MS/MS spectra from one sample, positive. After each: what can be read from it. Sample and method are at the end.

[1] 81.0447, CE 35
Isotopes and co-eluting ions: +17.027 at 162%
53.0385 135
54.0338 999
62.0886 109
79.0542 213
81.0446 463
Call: C4H5N2+; most likely C4H4N2 as [M+H]+. No structure assigned. RT 14.2 min.
Ranked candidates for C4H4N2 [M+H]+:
  Pyridazine, c1ccnnc1 0.42
  Pyrimidine, c1cncnc1 0.09
  Pyrazine, c1cnccn1 0.07
  not listed 0.42
Fragment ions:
  54.0338 = C3H4N+ (loss of HCN)
  81.0446 = C4H5N2+ (precursor)

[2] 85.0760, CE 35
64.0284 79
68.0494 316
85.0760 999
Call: Composition C4H9N2+; not identified further. May be an in-source fragment. RT 14.2 min.
Fragment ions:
  68.0494 = C4H6N+ (loss of NH3)
  85.0760 = C4H9N2+ (precursor)

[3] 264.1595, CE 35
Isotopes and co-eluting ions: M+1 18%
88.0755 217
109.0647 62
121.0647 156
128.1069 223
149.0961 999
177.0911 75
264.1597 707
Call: Composition C15H22NO3+; not identified further. Class: Organooxygen compounds. RT 14.3 min.
Fragment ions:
  88.0755 = C4H10NO+ (loss of C11H12O2)
  109.0647 = C7H9O+ (loss of C8H13NO2)
  121.0647 = C8H9O+ (loss of C7H13NO2)
  128.1069 = C7H14NO+ (loss of C8H8O2)
  149.0961 = C10H13O+ (loss of C5H9NO2)
  177.0911 = C11H13O2+ (loss of C4H9NO)
  264.1597 = C15H22NO3+ (precursor)

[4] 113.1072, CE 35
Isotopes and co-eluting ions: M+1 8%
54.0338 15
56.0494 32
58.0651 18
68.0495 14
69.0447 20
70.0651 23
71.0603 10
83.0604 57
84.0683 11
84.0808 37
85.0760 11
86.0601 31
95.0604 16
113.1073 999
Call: Composition C6H13N2+; not identified further. RT 14.2 min.
Fragment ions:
  54.0338 = C3H4N+ (loss of C3H9N)
  56.0494 = C3H6N+ (loss of C3H7N)
  58.0651 = C3H8N+ (loss of C3H5N)
  68.0495 = C4H6N+ (loss of C2H7N)
  69.0447 = C3H5N2+ (loss of C3H8)
  70.0651 = C4H8N+ (loss of C2H5N)
  71.0603 = C3H7N2+ (loss of C3H6)
  83.0604 = C4H7N2+ (loss of C2H6)
  84.0808 = C5H10N+ (loss of CH3N)
  85.0760 = C4H9N2+ (loss of C2H4)
  113.1073 = C6H13N2+ (precursor)

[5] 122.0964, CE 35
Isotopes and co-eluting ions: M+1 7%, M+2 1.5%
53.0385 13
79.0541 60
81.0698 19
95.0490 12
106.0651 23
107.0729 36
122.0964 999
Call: Composition C8H12N+; not identified further. Class: Pyridines and derivatives. RT 14.2 min.
Fragment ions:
  53.0385 = C4H5+ (loss of C4H7N)
  79.0541 = C6H7+ (loss of C2H5N)
  81.0698 = C6H9+ (loss of C2H3N)
  106.0651 = C7H8N+ (loss of CH4)
  107.0729 = C7H9N+•
  122.0964 = C8H12N+ (precursor)

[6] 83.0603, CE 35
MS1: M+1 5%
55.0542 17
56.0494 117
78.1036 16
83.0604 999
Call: Composition C4H7N2+; not identified further. May be an in-source fragment. RT 14.2 min.
Fragment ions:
  56.0494 = C3H6N+ (loss of HCN)
  83.0604 = C4H7N2+ (precursor)

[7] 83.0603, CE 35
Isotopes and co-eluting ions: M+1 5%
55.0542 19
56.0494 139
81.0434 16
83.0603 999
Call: Composition C4H7N2+; not identified further. May be an in-source fragment. RT 14.3 min.
Fragment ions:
  56.0494 = C3H6N+ (loss of HCN)
  83.0603 = C4H7N2+ (precursor)

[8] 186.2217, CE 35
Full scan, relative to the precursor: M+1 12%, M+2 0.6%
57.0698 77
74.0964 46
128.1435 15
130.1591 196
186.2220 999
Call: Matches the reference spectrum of Tributylamine. Formula C12H27N, ion [M+H]+, structure CCCCN(CCCC)CCCC. A positional isomer or stereoisomer could give the same spectrum. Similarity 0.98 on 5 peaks. RT 14.2 min.
Fragment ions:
  57.0698 = C4H9+ (loss of C8H19N)
  74.0964 = C4H12N+ (loss of C8H16)
  128.1435 = C8H18N+ (loss of C4H10)
  130.1591 = C8H20N+ (loss of C4H8)
  186.2220 = C12H28N+ (precursor)

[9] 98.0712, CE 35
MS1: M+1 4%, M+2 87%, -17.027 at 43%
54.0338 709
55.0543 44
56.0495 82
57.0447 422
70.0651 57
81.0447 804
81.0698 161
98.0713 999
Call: Composition C4H8N3+; not identified further. RT 14.3 min.
Fragment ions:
  54.0338 = C3H4N+ (loss of CH4N2)
  56.0495 = C3H6N+ (loss of CH2N2)
  57.0447 = C2H5N2+ (loss of C2H3N)
  81.0447 = C4H5N2+ (loss of NH3)
  98.0713 = C4H8N3+ (precursor)

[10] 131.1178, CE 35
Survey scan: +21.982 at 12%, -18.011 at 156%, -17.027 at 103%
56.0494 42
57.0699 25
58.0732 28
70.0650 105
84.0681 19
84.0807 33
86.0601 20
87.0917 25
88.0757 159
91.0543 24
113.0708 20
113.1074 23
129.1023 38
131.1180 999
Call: Composition C6H15N2O+; not identified further. Class: Diazinanes. May be an in-source fragment. RT 14.2 min.
Fragment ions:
  56.0494 = C3H6N+ (loss of C3H9NO)
  57.0699 = C4H9+ (loss of C2H6N2O)
  70.0650 = C4H8N+ (loss of C2H7NO)
  84.0807 = C5H10N+ (loss of CH5NO)
  86.0601 = C4H8NO+ (loss of C2H7N)
  87.0917 = C4H11N2+ (loss of C2H4O)
  88.0757 = C4H10NO+ (loss of C2H5N)
  113.1074 = C6H13N2+ (loss of H2O)
  131.1180 = C6H15N2O+ (precursor)

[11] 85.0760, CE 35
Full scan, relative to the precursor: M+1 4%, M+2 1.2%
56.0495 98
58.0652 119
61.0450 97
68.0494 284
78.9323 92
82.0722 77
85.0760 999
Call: Composition C4H9N2+; not identified further. May be an in-source fragment. RT 14.3 min.
Fragment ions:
  56.0495 = C3H6N+ (loss of CH3N)
  58.0652 = C3H8N+ (loss of HCN)
  68.0494 = C4H6N+ (loss of NH3)
  85.0760 = C4H9N2+ (precursor)

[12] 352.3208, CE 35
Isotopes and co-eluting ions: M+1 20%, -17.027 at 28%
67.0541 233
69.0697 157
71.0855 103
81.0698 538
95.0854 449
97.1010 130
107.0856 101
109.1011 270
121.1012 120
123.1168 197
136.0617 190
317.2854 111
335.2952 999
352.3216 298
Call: Composition C22H42NO2+; not identified further. RT 14.2 min.
Fragment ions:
  67.0541 = C5H7+
  69.0697 = C5H9+
  71.0855 = C5H11+
  81.0698 = C6H9+
  95.0854 = C7H11+
  97.1010 = C7H13+
  107.0856 = C8H11+
  109.1011 = C8H13+
  121.1012 = C9H13+
  123.1168 = C9H15+
  335.2952 = C22H39O2+ (loss of NH3)
  352.3216 = C22H42NO2+ (precursor)

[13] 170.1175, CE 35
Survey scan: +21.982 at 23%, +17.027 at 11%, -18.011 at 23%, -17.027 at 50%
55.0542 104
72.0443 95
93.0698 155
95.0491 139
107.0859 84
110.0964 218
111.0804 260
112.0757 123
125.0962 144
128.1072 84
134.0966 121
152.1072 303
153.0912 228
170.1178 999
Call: Composition C9H16NO2+; not identified further. RT 14.2 min.
Fragment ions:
  55.0542 = C4H7+ (loss of C5H9NO2)
  72.0443 = C3H6NO+ (loss of C6H10O)
  93.0698 = C7H9+ (loss of C2H7NO2)
  95.0491 = C6H7O+ (loss of C3H9NO)
  107.0859 = C8H11+ (loss of CH5NO2)
  110.0964 = C7H12N+ (loss of C2H4O2)
  111.0804 = C7H11O+ (loss of C2H5NO)
  112.0757 = C6H10NO+ (loss of C3H6O)
  125.0962 = C8H13O+ (loss of CH3NO)
  128.1072 = C7H14NO+ (loss of C2H2O)
  134.0966 = C9H12N+ (loss of 2 H2O)
  152.1072 = C9H14NO+ (loss of H2O)
  153.0912 = C9H13O2+ (loss of NH3)
  170.1178 = C9H16NO2+ (precursor)

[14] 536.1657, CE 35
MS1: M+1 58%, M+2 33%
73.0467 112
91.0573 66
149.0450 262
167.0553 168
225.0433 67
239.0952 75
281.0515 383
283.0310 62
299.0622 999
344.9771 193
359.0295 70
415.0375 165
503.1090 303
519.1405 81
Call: Unassigned. RT 14.2 min.

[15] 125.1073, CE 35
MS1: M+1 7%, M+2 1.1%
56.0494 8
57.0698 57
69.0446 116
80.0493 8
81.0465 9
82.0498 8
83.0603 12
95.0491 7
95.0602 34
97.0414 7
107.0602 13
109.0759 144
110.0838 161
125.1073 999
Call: Composition C7H13N2+; not identified further. RT 14.2 min.
Fragment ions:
  56.0494 = C3H6N+ (loss of C4H7N)
  57.0698 = C4H9+ (loss of C3H4N2)
  69.0446 = C3H5N2+ (loss of C4H8)
  80.0493 = C5H6N+ (loss of C2H7N)
  83.0603 = C4H7N2+ (loss of C3H6)
  95.0602 = C5H7N2+ (loss of C2H6)
  109.0759 = C6H9N2+ (loss of CH4)
  125.1073 = C7H13N2+ (precursor)

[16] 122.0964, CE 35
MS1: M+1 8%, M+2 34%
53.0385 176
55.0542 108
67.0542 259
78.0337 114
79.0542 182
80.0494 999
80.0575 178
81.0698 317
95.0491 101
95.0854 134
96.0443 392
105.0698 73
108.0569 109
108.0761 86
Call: Composition C8H12N+; not identified further. RT 14.2 min.
Fragment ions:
  53.0385 = C4H5+ (loss of C4H7N)
  55.0542 = C4H7+ (loss of C4H5N)
  67.0542 = C5H7+ (loss of C3H5N)
  78.0337 = C5H4N+ (loss of C3H8)
  79.0542 = C6H7+ (loss of C2H5N)
  80.0494 = C5H6N+ (loss of C3H6)
  81.0698 = C6H9+ (loss of C2H3N)
  95.0854 = C7H11+ (loss of HCN)
  105.0698 = C8H9+ (loss of NH3)

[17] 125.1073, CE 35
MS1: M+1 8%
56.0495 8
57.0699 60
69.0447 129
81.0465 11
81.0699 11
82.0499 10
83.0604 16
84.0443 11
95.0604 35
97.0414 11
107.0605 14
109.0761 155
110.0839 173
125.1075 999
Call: Composition C7H13N2+; not identified further. RT 14.2 min.
Fragment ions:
  56.0495 = C3H6N+ (loss of C4H7N)
  57.0699 = C4H9+ (loss of C3H4N2)
  69.0447 = C3H5N2+ (loss of C4H8)
  81.0699 = C6H9+ (loss of CH4N2)
  83.0604 = C4H7N2+ (loss of C3H6)
  95.0604 = C5H7N2+ (loss of C2H6)
  109.0761 = C6H9N2+ (loss of CH4)
  125.1075 = C7H13N2+ (precursor)

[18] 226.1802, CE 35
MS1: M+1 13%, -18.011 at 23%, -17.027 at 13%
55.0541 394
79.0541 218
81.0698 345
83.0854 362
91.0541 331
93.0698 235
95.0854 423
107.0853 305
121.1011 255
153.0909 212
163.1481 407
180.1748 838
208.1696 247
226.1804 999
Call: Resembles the [M+H-H2O]+ spectrum of FA 13:1;O2 (m/z 227.1642); the precursor differs by +HN -O. 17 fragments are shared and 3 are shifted. Ion formula C13H24NO2+. The formula is firmer than the structure. RT 14.2 min.
Fragment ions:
  55.0541 = C4H7+ (loss of C9H17NO2)
  79.0541 = C6H7+ (loss of C7H17NO2)
  81.0698 = C6H9+ (loss of C7H15NO2)
  83.0854 = C6H11+ (loss of C7H13NO2)
  93.0698 = C7H9+ (loss of C6H15NO2)
  95.0854 = C7H11+ (loss of C6H13NO2)
  107.0853 = C8H11+ (loss of C5H13NO2)
  121.1011 = C9H13+ (loss of C4H11NO2)
  163.1481 = C12H19+ (loss of CH5NO2)
  180.1748 = C12H22N+ (loss of CH2O2)
  226.1804 = C13H24NO2+ (precursor)

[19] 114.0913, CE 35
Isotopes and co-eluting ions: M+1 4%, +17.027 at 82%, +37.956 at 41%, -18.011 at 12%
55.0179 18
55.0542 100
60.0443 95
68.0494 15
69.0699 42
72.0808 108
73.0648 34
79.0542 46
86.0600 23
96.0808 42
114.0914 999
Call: Composition C6H12NO+; not identified further. RT 14.3 min.
Fragment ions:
  55.0179 = C3H3O+ (loss of C3H9N)
  55.0542 = C4H7+ (loss of C2H5NO)
  60.0443 = C2H6NO+ (loss of C4H6)
  68.0494 = C4H6N+ (loss of C2H6O)
  69.0699 = C5H9+ (loss of CH3NO)
  72.0808 = C4H10N+ (loss of C2H2O)
  73.0648 = C4H9O+ (loss of C2H3N)
  79.0542 = C6H7+ (loss of H2O + NH3)
  86.0600 = C4H8NO+ (loss of C2H4)
  96.0808 = C6H10N+ (loss of H2O)
  114.0914 = C6H12NO+ (precursor)

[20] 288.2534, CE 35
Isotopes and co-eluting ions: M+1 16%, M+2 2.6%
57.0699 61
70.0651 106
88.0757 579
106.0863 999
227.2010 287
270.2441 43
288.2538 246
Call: [M+H]+, C16H33NO3, CCCCCCCCCCCC(=O)N(CCO)CCO, Lauryl diethanolamide [level 2] Branching and double-bond position are not determined by this spectrum. Belongs to Lipids and lipid-like molecules / Fatty Acyls. RT 14.2 min.
Fragment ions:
  57.0699 = C4H9+
  70.0651 = C4H8N+
  88.0757 = C4H10NO+
  106.0863 = C4H12NO2+ (loss of C12H22O)
  227.2010 = C14H27O2+ (loss of C2H7NO)
  288.2538 = C16H34NO3+ (precursor)

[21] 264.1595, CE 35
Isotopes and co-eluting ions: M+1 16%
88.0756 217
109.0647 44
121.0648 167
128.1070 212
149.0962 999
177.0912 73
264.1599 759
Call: Composition C15H22NO3+; not identified further. Class: Organooxygen compounds. RT 14.2 min.
Fragment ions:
  88.0756 = C4H10NO+ (loss of C11H12O2)
  109.0647 = C7H9O+ (loss of C8H13NO2)
  121.0648 = C8H9O+ (loss of C7H13NO2)
  128.1070 = C7H14NO+ (loss of C8H8O2)
  149.0962 = C10H13O+ (loss of C5H9NO2)
  177.0912 = C11H13O2+ (loss of C4H9NO)
  264.1599 = C15H22NO3+ (precursor)

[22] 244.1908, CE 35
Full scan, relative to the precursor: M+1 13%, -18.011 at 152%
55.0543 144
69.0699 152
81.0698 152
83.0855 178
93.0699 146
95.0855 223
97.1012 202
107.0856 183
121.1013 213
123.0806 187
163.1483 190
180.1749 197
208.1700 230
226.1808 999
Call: C13H26NO3+; most likely C13H25NO3 as [M+H]+. No structure assigned. Class: Fatty Acyls. RT 14.3 min.
Ranked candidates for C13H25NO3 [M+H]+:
  13-amino-13-oxotridecanoic acid, NC(=O)CCCCCCCCCCCC(=O)O (in silico) 0.21
  not listed 0.79
Fragment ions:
  55.0543 = C4H7+ (loss of C9H19NO3)
  69.0699 = C5H9+ (loss of C8H17NO3)
  81.0698 = C6H9+ (loss of C7H17NO3)
  83.0855 = C6H11+ (loss of C7H15NO3)
  93.0699 = C7H9+ (loss of C6H17NO3)
  95.0855 = C7H11+ (loss of C6H15NO3)
  97.1012 = C7H13+ (loss of C6H13NO3)
  107.0856 = C8H11+ (loss of C5H15NO3)
  121.1013 = C9H13+ (loss of C4H13NO3)
  123.0806 = C8H11O+ (loss of C5H15NO2)
  163.1483 = C12H19+ (loss of CH7NO3)
  180.1749 = C12H22N+ (loss of CH2O2 + H2O)
  208.1700 = C13H22NO+ (loss of 2 H2O)
  226.1808 = C13H24NO2+ (loss of H2O)

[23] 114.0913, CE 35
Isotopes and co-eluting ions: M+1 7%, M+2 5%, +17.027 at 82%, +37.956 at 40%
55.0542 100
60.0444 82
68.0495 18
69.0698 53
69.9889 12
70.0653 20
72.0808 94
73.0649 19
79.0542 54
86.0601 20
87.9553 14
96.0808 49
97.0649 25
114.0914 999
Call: Composition C6H12NO+; not identified further. RT 14.2 min.
Fragment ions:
  55.0542 = C4H7+ (loss of C2H5NO)
  60.0444 = C2H6NO+ (loss of C4H6)
  68.0495 = C4H6N+ (loss of C2H6O)
  69.0698 = C5H9+ (loss of CH3NO)
  70.0653 = C4H8N+ (loss of C2H4O)
  72.0808 = C4H10N+ (loss of C2H2O)
  73.0649 = C4H9O+ (loss of C2H3N)
  79.0542 = C6H7+ (loss of H2O + NH3)
  86.0601 = C4H8NO+ (loss of C2H4)
  96.0808 = C6H10N+ (loss of H2O)
  97.0649 = C6H9O+ (loss of NH3)
  114.0914 = C6H12NO+ (precursor)

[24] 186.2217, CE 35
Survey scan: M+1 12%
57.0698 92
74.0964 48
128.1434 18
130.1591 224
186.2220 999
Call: Level 2: Tributylamine | C12H27N | [M+H]+ | CCCCN(CCCC)CCCC. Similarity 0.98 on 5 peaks. RT 14.3 min.
Fragment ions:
  57.0698 = C4H9+ (loss of C8H19N)
  74.0964 = C4H12N+ (loss of C8H16)
  128.1434 = C8H18N+ (loss of C4H10)
  130.1591 = C8H20N+ (loss of C4H8)
  186.2220 = C12H28N+ (precursor)

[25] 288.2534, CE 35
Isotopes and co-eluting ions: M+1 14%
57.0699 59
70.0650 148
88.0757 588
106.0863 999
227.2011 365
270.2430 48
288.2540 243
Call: Level 2: Lauryl diethanolamide | C16H33NO3 | [M+H]+ | CCCCCCCCCCCC(=O)N(CCO)CCO Chain, branch and double-bond positions are not determined. Class: Lipids and lipid-like molecules > Fatty Acyls. RT 14.2 min.
Fragment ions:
  57.0699 = C4H9+
  70.0650 = C4H8N+
  88.0757 = C4H10NO+
  106.0863 = C4H12NO2+ (loss of C12H22O)
  227.2011 = C14H27O2+ (loss of C2H7NO)
  270.2430 = C16H32NO2+ (loss of H2O)
  288.2540 = C16H34NO3+ (precursor)

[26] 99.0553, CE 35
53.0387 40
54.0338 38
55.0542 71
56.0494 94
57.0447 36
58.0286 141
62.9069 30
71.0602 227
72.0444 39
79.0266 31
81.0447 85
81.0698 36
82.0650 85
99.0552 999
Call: Composition C4H7N2O+; not identified further. RT 14.2 min.
Fragment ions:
  54.0338 = C3H4N+ (loss of CH3NO)
  56.0494 = C3H6N+ (loss of HNCO)
  57.0447 = C2H5N2+ (loss of C2H2O)
  58.0286 = C2H4NO+ (loss of C2H3N)
  71.0602 = C3H7N2+ (loss of CO)
  72.0444 = C3H6NO+ (loss of HCN)
  81.0447 = C4H5N2+ (loss of H2O)
  99.0552 = C4H7N2O+ (precursor)

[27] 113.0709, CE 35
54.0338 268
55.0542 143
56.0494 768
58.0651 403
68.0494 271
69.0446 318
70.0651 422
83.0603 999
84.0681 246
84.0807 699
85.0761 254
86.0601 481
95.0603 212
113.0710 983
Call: Composition C5H9N2O+; not identified further. RT 14.2 min.
Ranked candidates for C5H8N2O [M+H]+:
  morpholine-4-carbonitrile, N#CN1CCOCC1 0.05
  OCCn1ccnc1 0.05
  not listed 0.90
Fragment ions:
  54.0338 = C3H4N+ (loss of C2H5NO)
  55.0542 = C4H7+ (loss of CH2N2O)
  56.0494 = C3H6N+ (loss of C2H3NO)
  58.0651 = C3H8N+ (loss of C2HNO)
  68.0494 = C4H6N+ (loss of CH3NO)
  69.0446 = C3H5N2+ (loss of C2H4O)
  70.0651 = C4H8N+ (loss of HNCO)
  83.0603 = C4H7N2+ (loss of CH2O)
  85.0761 = C4H9N2+ (loss of CO)
  86.0601 = C4H8NO+ (loss of HCN)
  95.0603 = C5H7N2+ (loss of H2O)
  113.0710 = C5H9N2O+ (precursor)

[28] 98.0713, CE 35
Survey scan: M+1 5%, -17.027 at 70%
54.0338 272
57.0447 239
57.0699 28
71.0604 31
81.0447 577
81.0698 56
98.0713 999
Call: Composition C4H8N3+; not identified further. RT 14.2 min.
Fragment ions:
  54.0338 = C3H4N+ (loss of CH4N2)
  57.0447 = C2H5N2+ (loss of C2H3N)
  71.0604 = C3H7N2+ (loss of HCN)
  81.0447 = C4H5N2+ (loss of NH3)
  98.0713 = C4H8N3+ (precursor)

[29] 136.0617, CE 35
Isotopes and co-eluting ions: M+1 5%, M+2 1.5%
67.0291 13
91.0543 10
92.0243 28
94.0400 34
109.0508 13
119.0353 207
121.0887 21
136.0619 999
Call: C5H5N5, seen as [M+H]+. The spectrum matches Adenine, Nc1ncnc2[nH]cnc12 (MSI level 2). Class: Organoheterocyclic compounds / Imidazopyrimidines. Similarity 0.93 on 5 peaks. RT 14.2 min.
Fragment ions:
  67.0291 = C3H3N2+ (loss of C2H3N3)
  92.0243 = C4H2N3+ (loss of CH4N2)
  94.0400 = C4H4N3+ (loss of CH2N2)
  109.0508 = C4H5N4+ (loss of HCN)
  119.0353 = C5H3N4+ (loss of NH3)
  136.0619 = C5H6N5+ (precursor)

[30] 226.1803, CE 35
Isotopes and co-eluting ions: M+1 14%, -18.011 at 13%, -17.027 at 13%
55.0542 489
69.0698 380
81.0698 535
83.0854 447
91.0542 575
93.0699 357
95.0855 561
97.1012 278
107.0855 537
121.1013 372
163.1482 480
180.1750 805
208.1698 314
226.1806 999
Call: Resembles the [M+H-H2O]+ spectrum of FA 13:1;O2 (m/z 227.1642); the precursor differs by +HN -O. (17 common, 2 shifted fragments) Ion formula C13H24NO2+. Treat the relationship as a lead only. RT 14.2 min.
Fragment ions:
  55.0542 = C4H7+ (loss of C9H17NO2)
  69.0698 = C5H9+ (loss of C8H15NO2)
  81.0698 = C6H9+ (loss of C7H15NO2)
  83.0854 = C6H11+ (loss of C7H13NO2)
  93.0699 = C7H9+ (loss of C6H15NO2)
  95.0855 = C7H11+ (loss of C6H13NO2)
  97.1012 = C7H13+ (loss of C6H11NO2)
  107.0855 = C8H11+ (loss of C5H13NO2)
  121.1013 = C9H13+ (loss of C4H11NO2)
  163.1482 = C12H19+ (loss of CH5NO2)
  180.1750 = C12H22N+ (loss of CH2O2)
  226.1806 = C13H24NO2+ (precursor)

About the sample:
Species: Homo sapiens
Acquired on: Thermo Orbitrap Fusion Lumos Tribrid
Run details: material: pre-infusion CD19 CAR-T cells; clinical group: leukemia; method: HILIC positive mode; outcome: Short term responders; sample source: CAR-T cells
Project: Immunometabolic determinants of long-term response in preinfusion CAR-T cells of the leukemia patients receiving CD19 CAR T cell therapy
